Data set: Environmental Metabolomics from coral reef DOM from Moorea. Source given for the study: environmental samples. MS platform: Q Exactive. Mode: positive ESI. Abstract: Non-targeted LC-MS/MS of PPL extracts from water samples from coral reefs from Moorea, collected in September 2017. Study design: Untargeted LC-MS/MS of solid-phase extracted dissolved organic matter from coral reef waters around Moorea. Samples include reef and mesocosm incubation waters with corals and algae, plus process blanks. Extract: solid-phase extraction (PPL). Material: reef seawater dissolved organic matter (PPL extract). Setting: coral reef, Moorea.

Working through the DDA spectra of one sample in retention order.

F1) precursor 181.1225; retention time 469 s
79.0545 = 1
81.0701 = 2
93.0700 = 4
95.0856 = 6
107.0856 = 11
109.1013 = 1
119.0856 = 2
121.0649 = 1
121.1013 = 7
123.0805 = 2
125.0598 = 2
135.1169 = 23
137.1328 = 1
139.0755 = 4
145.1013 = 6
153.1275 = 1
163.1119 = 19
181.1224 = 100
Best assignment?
Level 2: Dihydroactinidiolide | C11H16O2 | [M+H]+ | CC1(C)CCCC2(C)OC(=O)C=C12.
Peaks:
  79.0545 C6H7+ (loss of C5H10O2)
  81.0701 C6H9+ (loss of C5H8O2)
  93.0700 C7H9+ (loss of C4H8O2)
  95.0856 C7H11+ (loss of C4H6O2)
  107.0856 C8H11+ (loss of C3H6O2)
  109.1013 C8H13+ (loss of C3H4O2)
  119.0856 C9H11+ (loss of C2H6O2)
  121.0649 C8H9O+ (loss of C3H8O)
  121.1013 C9H13+ (loss of C2H4O2)
  123.0805 C8H11O+ (loss of C3H6O)
  125.0598 C7H9O2+ (loss of C4H8)
  135.1169 C10H15+ (loss of CH2O2)
  137.1328 C10H17+ (loss of CO2)
  139.0755 C8H11O2+ (loss of C3H6)
  145.1013 C11H13+ (loss of 2 H2O)
  153.1275 C10H17O+ (loss of CO)
  163.1119 C11H15O+ (loss of H2O)
  181.1224 C11H17O2+ precursor

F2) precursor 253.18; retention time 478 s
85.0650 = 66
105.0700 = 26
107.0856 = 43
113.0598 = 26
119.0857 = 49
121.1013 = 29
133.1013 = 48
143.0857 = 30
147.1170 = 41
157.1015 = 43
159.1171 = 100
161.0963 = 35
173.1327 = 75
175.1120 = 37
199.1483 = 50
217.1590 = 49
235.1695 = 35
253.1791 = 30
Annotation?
Level 3: C15H24O3 | [M+H]+ | ilicic acid or isomer | C=C(C(=O)O)C1CCC2(C)CCCC(C)(O)C2C1.
Peaks:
  85.0650 C5H9O+ (loss of C10H16O2)
  105.0700 C8H9+ (loss of C7H16O3)
  107.0856 C8H11+ (loss of C7H14O3)
  119.0857 C9H11+ (loss of C6H14O3)
  121.1013 C9H13+ (loss of C6H12O3)
  133.1013 C10H13+ (loss of C5H12O3)
  147.1170 C11H15+ (loss of C4H10O3)
  157.1015 C12H13+ (loss of C3H12O3)
  159.1171 C12H15+ (loss of C3H10O3)
  173.1327 C13H17+ (loss of C2H8O3)
  199.1483 C15H19+ (loss of 3 H2O)
  217.1590 C15H21O+ (loss of 2 H2O)
  235.1695 C15H23O2+ (loss of H2O)
  253.1791 C15H25O3+ precursor

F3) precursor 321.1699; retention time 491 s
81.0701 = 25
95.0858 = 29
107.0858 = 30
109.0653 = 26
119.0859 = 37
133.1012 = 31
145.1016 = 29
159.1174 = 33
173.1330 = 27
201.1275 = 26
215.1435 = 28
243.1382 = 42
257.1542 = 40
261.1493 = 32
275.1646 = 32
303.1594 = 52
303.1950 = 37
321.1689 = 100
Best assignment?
Not annotated.

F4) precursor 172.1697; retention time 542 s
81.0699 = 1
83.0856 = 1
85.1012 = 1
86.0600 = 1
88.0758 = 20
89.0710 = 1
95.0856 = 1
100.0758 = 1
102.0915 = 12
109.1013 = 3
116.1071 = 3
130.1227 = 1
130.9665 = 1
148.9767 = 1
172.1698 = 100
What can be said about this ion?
[M+H]+ of C10H21NO; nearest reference CCCCCNC(=O)CCCC, or a close isomer.
Peaks:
  81.0699 C6H9+ (loss of C4H13NO)
  83.0856 C6H11+ (loss of C4H11NO)
  85.1012 C6H13+ (loss of C4H9NO)
  86.0600 C4H8NO+ (loss of C6H14)
  88.0758 C4H10NO+ (loss of C6H12)
  95.0856 C7H11+ (loss of C3H11NO)
  100.0758 C5H10NO+ (loss of C5H12)
  102.0915 C5H12NO+ (loss of C5H10)
  109.1013 C8H13+ (loss of C2H9NO)
  116.1071 C6H14NO+ (loss of C4H8)
  130.1227 C7H16NO+ (loss of C3H6)
  172.1698 C10H22NO+ precursor

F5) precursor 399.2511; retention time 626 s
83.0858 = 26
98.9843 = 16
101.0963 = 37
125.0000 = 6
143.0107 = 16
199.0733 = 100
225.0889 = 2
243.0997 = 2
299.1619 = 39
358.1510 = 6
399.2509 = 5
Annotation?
Putatively Tri(butoxyethyl)phosphate (C18H39O7P, [M+H]+): CCCCOCCOP(=O)(OCCOCCCC)OCCOCCCC.
Peaks:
  83.0858 C6H11+
  98.9843 H4O4P+
  101.0963 C6H13O+ from *CCOCCCC
  125.0000 C2H6O4P+
  143.0107 C2H8O5P+
  199.0733 C6H16O5P+
  225.0889 C8H18O5P+ (loss of C10H22O2)
  243.0997 C8H20O6P+ (loss of C10H20O)
  299.1619 C12H28O6P+ from *OP(=O)(OCCOCCCC)OCCOCCCC
  399.2509 C18H40O7P+ precursor

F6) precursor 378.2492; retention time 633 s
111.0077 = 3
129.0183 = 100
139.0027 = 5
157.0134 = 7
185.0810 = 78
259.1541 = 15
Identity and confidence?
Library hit: Tributyl citrate; C18H32O7; [M+NH4]+; CCCCOC(=O)CC(O)(CC(=O)OCCCC)C(=O)OCCCC.
Peaks:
  111.0077 C5H3O3+
  129.0183 C5H5O4+
  157.0134 C6H5O5+
  185.0810 C9H13O4+ (loss of C9H23NO3)
  259.1541 C13H23O5+ (loss of C5H13NO2)

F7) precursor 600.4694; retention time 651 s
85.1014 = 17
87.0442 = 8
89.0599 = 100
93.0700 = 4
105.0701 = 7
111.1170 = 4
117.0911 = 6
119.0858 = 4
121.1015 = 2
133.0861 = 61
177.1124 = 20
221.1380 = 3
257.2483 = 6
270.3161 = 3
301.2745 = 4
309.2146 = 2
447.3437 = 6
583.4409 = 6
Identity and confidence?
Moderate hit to Polidocanol, CCCCCCCCCCCCOCCOCCOCCOCCOCCOCCOCCOCCOCCO; C30H62O10 as [M+NH4]+. The formula is firmer than the structure. Chain isomers are possible.
Peaks:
  85.1014 C6H13+
  89.0599 C4H9O2+
  117.0911 C6H13O2+
  133.0861 C6H13O3+
  177.1124 C8H17O4+
  257.2483 C16H33O2+
  301.2745 C18H37O3+
  583.4409 C30H63O10+ (loss of NH3)

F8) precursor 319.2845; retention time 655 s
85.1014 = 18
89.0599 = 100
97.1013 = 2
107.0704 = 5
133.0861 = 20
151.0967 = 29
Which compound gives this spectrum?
[M+H]+, C18H38O4, CCCCCCCCCCCCOCCOCCOCCO, Triethylene Glycol Monododecyl Ether [level 2] The spectrum does not place double bonds or branches.
Peaks:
  85.1014 C6H13+
  97.1013 C7H13+
  107.0704 C4H11O3+
  151.0967 C6H15O4+ (loss of C12H24)

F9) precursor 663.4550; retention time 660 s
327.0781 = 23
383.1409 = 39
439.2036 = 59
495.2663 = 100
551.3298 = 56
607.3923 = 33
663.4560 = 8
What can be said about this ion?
[M+H]+, C42H63O4P, CC(C)(C)c1ccc(OP(=O)(Oc2ccc(C(C)(C)C)cc2C(C)(C)C)Oc2ccc(C(C)(C)C)cc2C(C)(C)C)c(C(C)(C)C)c1, Tris(2,4-di-tert-butylphenyl)phosphate [level 2].
Peaks:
  383.1409 C22H24O4P+
  439.2036 C26H32O4P+
  495.2663 C30H40O4P+ (loss of C12H24)
  551.3298 C34H48O4P+ (loss of C8H16)
  607.3923 C38H56O4P+ (loss of C4H8)
  663.4560 C42H64O4P+ precursor

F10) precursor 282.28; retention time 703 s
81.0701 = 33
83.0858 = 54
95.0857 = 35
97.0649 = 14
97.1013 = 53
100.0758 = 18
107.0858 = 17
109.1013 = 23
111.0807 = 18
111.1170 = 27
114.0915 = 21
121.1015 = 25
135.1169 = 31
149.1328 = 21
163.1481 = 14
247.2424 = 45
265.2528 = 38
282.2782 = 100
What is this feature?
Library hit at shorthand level: FA 18:1 amide | C18H35NO | [M+H]+. The chain is known only by its carbons and double bonds.
Peaks:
  81.0701 C6H9+
  83.0858 C6H11+ (loss of C12H25NO)
  95.0857 C7H11+ (loss of C11H25NO)
  97.0649 C6H9O+ (loss of C12H27N)
  97.1013 C7H13+ (loss of C11H23NO)
  100.0758 C5H10NO+ (loss of C13H26)
  107.0858 C8H11+ (loss of C10H25NO)
  109.1013 C8H13+ (loss of C10H23NO)
  111.0807 C7H11O+ (loss of C11H25N)
  111.1170 C8H15+ (loss of C10H21NO)
  114.0915 C6H12NO+ (loss of C12H24)
  121.1015 C9H13+ (loss of C9H23NO)
  135.1169 C10H15+ (loss of C8H21NO)
  149.1328 C11H17+ (loss of C7H19NO)
  247.2424 C18H31+ (loss of H2O + NH3)
  265.2528 C18H33O+ (loss of NH3)
  282.2782 C18H36NO+ precursor

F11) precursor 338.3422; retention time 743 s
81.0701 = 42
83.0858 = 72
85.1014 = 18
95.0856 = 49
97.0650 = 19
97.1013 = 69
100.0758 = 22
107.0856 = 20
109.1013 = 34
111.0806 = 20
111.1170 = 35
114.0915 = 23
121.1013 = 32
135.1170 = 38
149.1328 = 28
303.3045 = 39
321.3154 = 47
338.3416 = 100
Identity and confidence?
FA 22:1 amide, C22H43NO, [M+H]+ (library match). The chain is known only by its carbons and double bonds.
Peaks:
  81.0701 C6H9+
  83.0858 C6H11+
  85.1014 C6H13+
  95.0856 C7H11+
  97.0650 C6H9O+
  97.1013 C7H13+
  100.0758 C5H10NO+
  107.0856 C8H11+
  109.1013 C8H13+
  111.0806 C7H11O+
  111.1170 C8H15+
  114.0915 C6H12NO+
  121.1013 C9H13+
  135.1170 C10H15+
  149.1328 C11H17+ (loss of C11H27NO)
  303.3045 C22H39+ (loss of H2O + NH3)
  321.3154 C22H41O+ (loss of NH3)
  338.3416 C22H44NO+ precursor

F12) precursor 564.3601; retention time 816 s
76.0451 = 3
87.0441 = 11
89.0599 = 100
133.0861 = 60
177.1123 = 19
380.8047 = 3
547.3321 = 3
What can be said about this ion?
C24H50O13, [M+NH4]+: dodecaethylene glycol or an isomer (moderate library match). OCCOCCOCCOCCOCCOCCOCCOCCOCCOCCOCCOCCO.
Peaks:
  87.0441 C4H7O2+
  89.0599 C4H9O2+
  133.0861 C6H13O3+
  177.1123 C8H17O4+
  547.3321 C24H51O13+ (loss of NH3)
